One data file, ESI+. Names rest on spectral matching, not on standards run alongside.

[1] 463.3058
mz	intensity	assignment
446.298	154
445.295	406	C27H41O5+ (H2O lost)
427.284	270	C27H39O4+ (2 H2O lost)
409.275	90	C27H37O3+ (3 H2O lost)
371.222	137
329.211	115	C21H29O3+
303.196	197	C19H27O3+
302.183	144
301.180	571	C19H25O3+
283.170	163
265.159	91
249.149	101	C15H21O3+
249.112	199	C14H17O4+
189.092	85	C12H13O2+
173.096	107	C12H13O+
165.128	999	C11H17O+
156.077	75
145.101	111	C11H13+
143.107	103	C8H15O2+
143.086	72	C11H11+
131.086	76	C10H11+
127.112	145	C8H15O+
125.096	283	C8H13O+
123.081	130	C8H11O+
122.072	182
121.101	89	C9H13+
109.101	112	C8H13+
109.065	89	C7H9O+
107.086	200	C8H11+
99.081	498	C6H11O+
97.065	193	C6H9O+
95.086	80	C7H11+
93.070	92	C7H9+
86.097	90
81.070	550	C6H9+
69.070	368	C5H9+
Interpretation: The ion is C27H43O6+. This ion alone may not settle the call. Estimated probability 0.95. RT 2.8 min.

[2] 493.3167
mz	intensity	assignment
458.299	80
457.295	186	C28H41O5+ (2 H2O lost)
439.284	93	C28H39O4+ (3 H2O lost)
357.206	77
311.201	53
303.195	67	C19H27O3+
231.138	55	C15H19O2+
219.138	104	C14H19O2+
180.102	59
179.143	114	C12H19O+
178.131	85
177.128	999	C12H17O+
173.133	81	C13H17+
173.097	68	C12H13O+
161.133	52	C12H17+
159.117	83	C12H15+
147.117	58	C11H15+
145.101	199	C11H13+
139.112	100	C9H15O+
137.097	414	C9H13O+
131.086	58	C10H11+
125.096	51	C8H13O+
121.101	111	C9H13+
121.065	66	C8H9O+
119.086	75	C9H11+
111.081	239	C7H11O+
109.101	74	C8H13+
109.065	76	C7H9O+
107.086	101	C8H11+
95.086	189	C7H11+
95.049	172	C6H7O+
93.070	93	C7H9+
83.086	101	C6H11+
81.070	78	C6H9+
67.055	51	C5H7+
55.055	62	C4H7+
Interpretation: The ion is C28H45O7+. Likely class: Steroids and steroid derivatives. Estimated probability 0.99. RT 3.0 min.

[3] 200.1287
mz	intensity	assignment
200.129	521	precursor
182.118	23
172.076	27
156.138	62	C9H18NO+ (CO2 lost)
154.123	26
142.123	33
132.102	166	C6H14NO2+ (C4H4O lost)
131.975	61
128.951	51
128.144	31
127.095	66
126.128	40	C8H16N+ (C2H2O3 lost)
126.092	999	C7H12NO+ (C3H6O2 lost)
123.081	63	C8H11O+ (C2H7NO2 lost)
121.101	37
119.086	31
115.980	24
109.101	74	C8H13+ (C2H5NO3 lost)
107.086	36
99.044	34
97.065	23
95.086	107	C7H11+
93.070	34
86.097	459	C5H12N+
85.065	43	C5H9O+
83.086	188	C6H11+
83.049	22
81.070	56	C6H9+
79.054	23
74.097	26
71.050	95	C4H7O+
69.070	25
67.055	37
55.055	145	C4H7+
Interpretation: The ion is C10H18NO3+. Estimated probability 0.99. RT 3.1 min.

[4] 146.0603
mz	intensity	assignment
146.060	584	precursor
128.071	23
123.965	261
121.966	41
119.069	84
118.065	999	C8H8N+ (CO lost)
105.954	72
100.112	85
100.076	29
91.054	51	C7H7+ (C2HNO lost)
86.097	23
64.928	49
Interpretation: The ion is C9H8NO+. Likely class: Indoles and derivatives. Estimated probability 1.00. RT 2.9 min.

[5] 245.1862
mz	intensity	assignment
245.186	41	precursor
229.143	38
227.128	102
211.133	286
209.154	48
208.134	39
193.123	156
191.107	49
189.113	143
183.102	56
171.102	72	C9H15O3+ (C3H10N2 lost)
169.086	182
165.128	44	C11H17O+ (CH8N2O2 lost)
163.148	41
153.091	52	C9H13O2+ (C3H12N2O lost)
151.112	45	C10H15O+ (C2H10N2O2 lost)
147.117	50	C11H15+ (CH10N2O3 lost)
132.102	49	C6H14NO2+
125.096	248	C8H13O+
125.060	46	C7H9O2+
123.081	106	C8H11O+
121.102	58	C9H13+
113.060	41	C6H9O2+
109.101	132	C8H13+
109.065	95	C7H9O+
107.086	103	C8H11+
101.060	62	C5H9O2+
97.101	175	C7H13+
95.086	65	C7H11+
93.070	51	C7H9+
87.100	55
86.097	999	C5H12N+
83.086	53	C6H11+
81.070	61	C6H9+
79.054	42	C6H7+
67.055	48	C5H7+
Interpretation: C12H25N2O3+; most likely C12H24N2O3 as [M+H]+. No structure assigned. Likely class: Carboxylic acids and derivatives. Estimated probability 0.98. RT 2.9 min.
Structure candidates for C12H24N2O3 [M+H]+, most likely first: 8% Leucylleucine, CC(C)CC(N)C(=O)NC(CC(C)C)C(=O)O | 7% H-Leu-Ile-OH, CCC(C)C(NC(=O)C(N)CC(C)C)C(=O)O | 4% Isoleucylisoleucine, CCC(C)C(N)C(=O)NC(C(=O)O)C(C)CC | 81% not listed

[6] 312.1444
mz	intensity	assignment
312.145	218	precursor
295.138	44
294.134	204	C15H20NO5+ (H2O lost)
277.181	38
277.127	37
276.123	130	C15H18NO4+ (2 H2O lost)
259.170	43
248.128	92	C14H18NO3+ (CH2O2 + H2O lost)
234.113	136	C13H16NO3+ (C2H6O3 lost)
209.118	42	C12H17O3+
206.118	63	C12H16NO2+
191.107	41	C12H15O2+
168.102	220	C9H14NO2+
166.087	322	C9H12NO2+
155.107	41	C9H15O2+
151.076	37
149.096	73	C10H13O+
147.117	41	C11H15+
138.092	205	C8H12NO+
135.081	57	C9H11O+
127.076	37
126.092	42	C7H12NO+
125.096	56	C8H13O+
125.079	75
125.060	63	C7H9O2+
124.076	999	C7H10NO+
123.081	52	C8H11O+
119.086	51	C9H11+
111.081	47	C7H11O+
107.086	71	C8H11+
105.070	40
99.044	68	C5H7O2+
95.086	67	C7H11+
95.049	67	C6H7O+
93.070	55	C7H9+
81.070	42	C6H9+
Interpretation: C15H22NO6+; most likely C15H21NO6 as [M+H]+. No structure assigned. Estimated probability 0.72. RT 3.0 min.

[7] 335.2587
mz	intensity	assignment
290.176	246
195.139	546	C12H19O2+
180.066	266
175.112	255	C12H15O+
175.075	256	C11H11O2+
166.086	404
161.096	353	C11H13O+
157.101	264	C12H13+
151.076	264	C9H11O2+
145.101	438	C11H13+
135.117	335	C10H15+
133.101	375	C10H13+
131.086	360	C10H11+
125.096	302	C8H13O+
123.081	543	C8H11O+
121.101	433	C9H13+
121.065	504	C8H9O+
120.081	523
119.086	401	C9H11+
111.081	487	C7H11O+
109.101	712	C8H13+
107.086	527	C8H11+
99.081	287	C6H11O+
99.044	291	C5H7O2+
97.065	551	C6H9O+
95.086	999	C7H11+
95.049	434	C6H7O+
93.070	656	C7H9+
91.891	320
83.086	358	C6H11+
83.049	366	C5H7O+
81.070	446	C6H9+
81.034	676	C5H5O+
79.054	307	C6H7+
69.070	255	C5H9+
55.055	495	C4H7+
Interpretation: Formula only (level 4): ion C21H35O3+; adduct uncertain. RT 3.6 min.

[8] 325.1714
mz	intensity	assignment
325.171	999	precursor
307.161	29	C20H20FN2+ (H2O lost)
280.113	38	C18H15FNO+ (C2H7N lost)
263.106	63
262.103	327	C18H13FN+ (C2H9NO lost)
247.079	36
235.092	17	C17H12F+ (C3H10N2O lost)
234.072	94
221.063	21
166.065	50	C12H8N+
156.081	22	C11H10N+
116.050	116	C8H6N+
110.048	60
109.045	774	C7H6F+ fluorobenzyl
58.066	52	C3H8N+ dimethyliminium
Interpretation: [M+H]+ of Citalopram (C20H21FN2O); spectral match. CN(C)CCCC1(c2ccc(F)cc2)OCc2cc(C#N)ccc21. (Benzenoids / Benzene and substituted derivatives). RT 3.5 min.

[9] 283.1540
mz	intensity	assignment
283.154	114	precursor
266.148	176
265.144	999	C15H21O4+ (H2O lost)
248.136	110
247.133	430	C15H19O3+ (2 H2O lost)
229.122	98	C15H17O2+ (3 H2O lost)
219.138	138	C14H19O2+ (CH2O2 + H2O lost)
205.123	210	C13H17O2+ (C2H6O3 lost)
189.092	127	C12H13O2+ (C3H10O3 lost)
187.112	154	C13H15O+ (C2H8O4 lost)
183.102	278	C10H15O3+
181.086	102	C10H13O3+
167.107	84	C10H15O2+
165.092	148	C10H13O2+
163.112	77	C11H15O+
161.096	82	C11H13O+
159.117	127	C12H15+
153.091	79	C9H13O2+
149.097	104	C10H13O+
145.102	139	C11H13+
137.096	180	C9H13O+
133.102	78	C10H13+
123.081	193	C8H11O+
119.086	104	C9H11+
111.081	79	C7H11O+
109.065	204	C7H9O+
107.086	85	C8H11+
101.060	125	C5H9O2+
99.044	839	C5H7O2+
97.065	95	C6H9O+
95.086	130	C7H11+
93.070	273	C7H9+
89.060	142	C4H9O2+
85.065	194	C5H9O+
83.049	108	C5H7O+
81.070	84	C6H9+
Interpretation: The ion is C15H23O5+. This ion alone may not settle the call. Estimated probability 0.98. RT 3.4 min.

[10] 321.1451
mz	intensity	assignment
306.134	29
304.190	57
304.137	46
304.118	83	C16H18NO5+ (NH3 lost)
303.134	253	C16H19N2O4+ (H2O lost)
286.127	180
286.109	27
285.124	999	C16H17N2O3+ (2 H2O lost)
260.128	49	C15H18NO3+ (CH3NO2 lost)
259.116	28
258.113	254	C15H16NO3+ (CH5NO2 lost)
257.129	117	C15H17N2O2+ (CH2O2 + H2O lost)
243.113	140	C14H15N2O2+ (C2H6O3 lost)
214.123	22
196.097	46	C10H14NO3+
164.071	29
162.055	27
146.060	41	C9H8NO+
133.065	54	C9H9O+
125.096	21
124.076	32
123.081	21
121.101	21
107.086	23
97.065	135	C6H9O+
95.086	30
Interpretation: C16H21N2O5+; most likely C16H20N2O5 as [M+H]+. No structure assigned. Estimated probability 0.87. RT 3.0 min.

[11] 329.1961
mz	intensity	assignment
329.195	430	precursor
295.154	227	C16H23O5+ (CH6O lost)
293.175	565	C17H25O4+ (2 H2O lost)
281.175	235	C16H25O4+ (CH4O2 lost)
277.143	287	C16H21O4+ (CH8O2 lost)
275.165	339	C17H23O3+ (3 H2O lost)
267.159	341	C15H23O4+ (C2H6O2 lost)
209.118	325	C12H17O3+
207.138	266	C13H19O2+
195.102	491	C11H15O3+
189.128	255
183.102	280	C10H15O3+
167.107	999	C10H15O2+
155.107	264	C9H15O2+
153.091	309	C9H13O2+
149.096	656	C10H13O+
139.076	300	C8H11O2+
137.096	433	C9H13O+
127.076	261	C7H11O2+
125.096	333	C8H13O+
125.060	267	C7H9O2+
123.081	403	C8H11O+
121.101	268	C9H13+
119.086	217	C9H11+
111.081	305	C7H11O+
109.101	259	C8H13+
109.065	222	C7H9O+
107.086	345	C8H11+
101.060	355	C5H9O2+
99.044	428	C5H7O2+
95.086	290	C7H11+
95.049	240	C6H7O+
93.070	251	C7H9+
85.065	275	C5H9O+
81.070	379	C6H9+
69.034	241	C4H5O+
Interpretation: Best ion formula, uncertain: C17H29O6+. This ion alone may not settle the call. Estimated probability 0.85. RT 3.1 min.

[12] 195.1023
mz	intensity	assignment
178.087	77
177.128	77
153.092	86	C9H13O2+ (C2H2O lost)
150.092	79
149.962	75
149.096	326	C10H13O+ (CH2O2 lost)
149.060	141	C9H9O2+ (C2H6O lost)
148.076	196
137.097	112	C9H13O+ (C2H2O2 lost)
137.060	94	C8H9O2+ (C3H6O lost)
135.117	357
135.081	102	C9H11O+ (C2H4O2 lost)
135.044	616	C8H7O2+ (C3H8O lost)
134.061	96
133.087	191
131.086	274	C10H11+ (CH2O2 + H2O lost)
125.964	113
125.060	91	C7H9O2+ (C4H6O lost)
121.101	279	C9H13+ (C2H2O3 lost)
109.959	90
109.102	96	C8H13+ (C3H2O3 lost)
109.065	114	C7H9O+ (C4H6O2 lost)
107.086	209	C8H11+ (C3H4O3 lost)
107.050	217	C7H7O+ (C4H8O2 lost)
105.070	106	C8H9+ (C3H6O3 lost)
99.044	91	C5H7O2+ (C6H8O lost)
97.065	111	C6H9O+ (C5H6O2 lost)
95.086	153	C7H11+
93.070	451	C7H9+
89.060	999
81.070	235	C6H9+
79.055	202	C6H7+
73.029	332	C3H5O2+
69.070	148	C5H9+
67.055	83	C5H7+
58.066	154
Interpretation: C11H15O3+; most likely C11H14O3 as [M+H]+. No structure assigned. Estimated probability 0.93. RT 3.2 min.

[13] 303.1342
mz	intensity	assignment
303.134	158	precursor
286.127	81
285.124	396	C16H17N2O3+ (H2O lost)
259.145	25
258.132	167
258.113	24
257.129	999	C15H17N2O2+ (CH2O2 lost)
256.191	43
244.116	21
243.113	145	C14H15N2O2+ (C2H4O2 lost)
240.102	23
230.137	27
229.134	133	C14H17N2O+ (C2H2O3 lost)
228.090	26
214.123	36
212.107	28
188.092	50	C8H14NO4+
181.106	54
180.102	605	C10H14NO2+
155.107	25
142.086	30
138.092	42	C8H12NO+
132.029	161	C4H6NO4+
124.076	151	C7H10NO+
99.044	28
95.086	33
86.024	27
Interpretation: The ion is C16H19N2O4+. Estimated probability 0.99. RT 3.2 min.

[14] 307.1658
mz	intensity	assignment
307.166	211	precursor
291.142	61
290.158	190
290.139	560	C16H20NO4+ (NH3 lost)
289.155	999	C16H21N2O3+ (H2O lost)
273.132	117
272.128	679	C16H18NO3+ (H2O + NH3 lost)
245.137	52
244.133	296	C15H18NO2+ (CH5NO2 lost)
230.118	250	C14H16NO2+ (C2H7NO2 lost)
216.139	69	C14H18NO+ (C2H5NO3 lost)
216.103	65	C13H14NO2+ (C3H9NO2 lost)
202.123	82	C13H16NO+
174.092	69	C11H12NO+
164.071	386	C9H10NO2+
152.071	115	C8H10NO2+
151.058	67
150.055	773	C8H8NO2+
140.107	250	C8H14NO+
138.092	478	C8H12NO+
137.046	81
136.076	76	C8H10NO+
126.128	66	C8H16N+
125.096	50	C8H13O+
124.076	55	C7H10NO+
123.081	83	C8H11O+
122.060	518	C7H8NO+
109.065	43	C7H9O+
108.045	191	C6H6NO+
97.065	229	C6H9O+
95.086	121	C7H11+
93.070	46	C7H9+
86.097	65	C5H12N+
85.065	43	C5H9O+
81.070	53	C6H9+
59.050	59	C3H7O+
Interpretation: The ion is C16H23N2O4+. Estimated probability 0.98. RT 3.2 min.

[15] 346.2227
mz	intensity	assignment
329.197	244	C17H29O6+ (NH3 lost)
311.186	634	C17H27O5+ (H2O + NH3 lost)
293.175	999	C17H25O4+ (2 H2O + NH3 lost)
285.206	185	C16H29O4+ (CH3NO2 lost)
275.164	254	C17H23O3+ (H9NO3 lost)
267.196	279	C16H27O3+ (CH5NO3 lost)
233.154	212	C15H21O2+
209.118	482
207.102	204
183.102	327	C10H15O3+
181.123	290	C11H17O2+
167.107	277	C10H15O2+
163.112	210	C11H15O+
153.091	360	C9H13O2+
151.112	184	C10H15O+
149.096	235	C10H13O+
143.107	582	C8H15O2+
137.096	202	C9H13O+
133.101	187	C10H13+
129.055	185	C6H9O3+
127.076	214	C7H11O2+
125.096	581	C8H13O+
125.060	264	C7H9O2+
123.081	252	C8H11O+
121.101	278	C9H13+
109.101	255	C8H13+
109.065	193	C7H9O+
107.086	646	C8H11+
105.070	193	C8H9+
99.044	395	C5H7O2+
97.065	193	C6H9O+
95.086	270	C7H11+
95.049	191	C6H7O+
93.070	178	C7H9+
81.070	363	C6H9+
71.049	220	C4H7O+
Interpretation: C17H32NO6+; most likely C17H28O6 as [M+NH4]+. No structure assigned. Estimated probability 0.94. RT 3.1 min.

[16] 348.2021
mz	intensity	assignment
314.168	178
313.165	999	C16H25O6+ (H2O + NH3 lost)
296.157	109
295.154	519	C16H23O5+ (2 H2O + NH3 lost)
289.155	131
277.143	172	C16H21O4+ (H9NO3 lost)
273.160	303
259.133	130	C16H19O3+ (H11NO4 lost)
224.128	230
224.092	157
190.116	112
189.112	641	C9H17O4+
171.102	335	C9H15O3+
153.091	175	C9H13O2+
148.076	484
143.070	189	C7H11O3+
135.081	141	C9H11O+
133.102	124	C10H13+
125.096	531	C8H13O+
125.060	574	C7H9O2+
123.081	114	C8H11O+
119.086	98	C9H11+
111.081	136	C7H11O+
109.065	100	C7H9O+
107.086	200	C8H11+
99.044	145	C5H7O2+
97.101	387	C7H13+
97.065	272	C6H9O+
95.086	225	C7H11+
95.049	130	C6H7O+
93.070	124	C7H9+
85.065	109	C5H9O+
83.086	114	C6H11+
81.070	238	C6H9+
79.054	109	C6H7+
55.055	118	C4H7+
Interpretation: The ion is C16H30NO7+. Estimated probability 0.93. RT 3.5 min.

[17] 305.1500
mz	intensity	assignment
305.150	190	precursor
288.143	174
287.139	999	C16H19N2O3+ (H2O lost)
269.165	39
259.144	75	C15H19N2O2+ (CH2O2 lost)
258.113	84	C15H16NO3+ (CH5NO lost)
246.133	74
245.165	96
245.129	608	C14H17N2O2+ (C2H4O2 lost)
243.159	50
242.118	52	C15H16NO2+ (CH5NO2 lost)
230.118	36
217.134	44	C13H17N2O+ (C3H4O3 lost)
214.123	59	C14H16NO+ (C2H5NO3 lost)
200.108	36
183.138	100
182.082	34
181.106	91
180.102	714	C10H14NO2+
166.086	195	C9H12NO2+
164.071	108	C9H10NO2+
147.117	54	C11H15+
138.092	121	C8H12NO+
137.046	51
124.076	78	C7H10NO+
123.081	36
122.060	45	C7H8NO+
109.065	35
108.081	33
107.086	53	C8H11+
99.081	45	C6H11O+
99.044	68	C5H7O2+
97.065	40	C6H9O+
95.086	86	C7H11+
93.070	36
81.070	54	C6H9+
Interpretation: C16H21N2O4+; most likely C16H20N2O4 as [M+H]+. No structure assigned. Estimated probability 0.94. RT 3.1 min.

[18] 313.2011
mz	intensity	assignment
313.198	108	precursor
297.170	84	C16H25O5+ (CH4 lost)
295.191	237	C17H27O4+ (H2O lost)
283.109	154
279.159	91	C16H23O4+ (CH6O lost)
277.181	97	C17H25O3+ (2 H2O lost)
261.148	100	C16H21O3+ (CH8O2 lost)
241.098	146
210.121	130
209.118	999	C12H17O3+
197.118	128	C11H17O3+
191.108	125
181.123	145	C11H17O2+
163.112	143	C11H15O+
155.107	106	C9H15O2+
149.096	97	C10H13O+
149.060	573	C9H9O2+
147.117	92	C11H15+
145.102	94	C11H13+
137.096	89	C9H13O+
135.117	162	C10H15+
127.112	185	C8H15O+
125.097	85	C8H13O+
125.060	176	C7H9O2+
123.081	116	C8H11O+
121.102	193	C9H13+
109.102	91	C8H13+
109.065	103	C7H9O+
107.086	128	C8H11+
105.070	89	C8H9+
97.065	117	C6H9O+
95.086	176	C7H11+
95.049	90	C6H7O+
93.070	121	C7H9+
83.086	93	C6H11+
81.070	132	C6H9+
Interpretation: The ion is C17H29O5+. Estimated probability 0.99. RT 3.6 min.

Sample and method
Source: Homo sapiens
Acquired on: Q Exactive
Study design: Untargeted LC-MS metabolomics of human stool samples from an Alzheimer's disease research center cohort.
Material: stool
Study: U19 Stanford ADRC Samples
MassIVE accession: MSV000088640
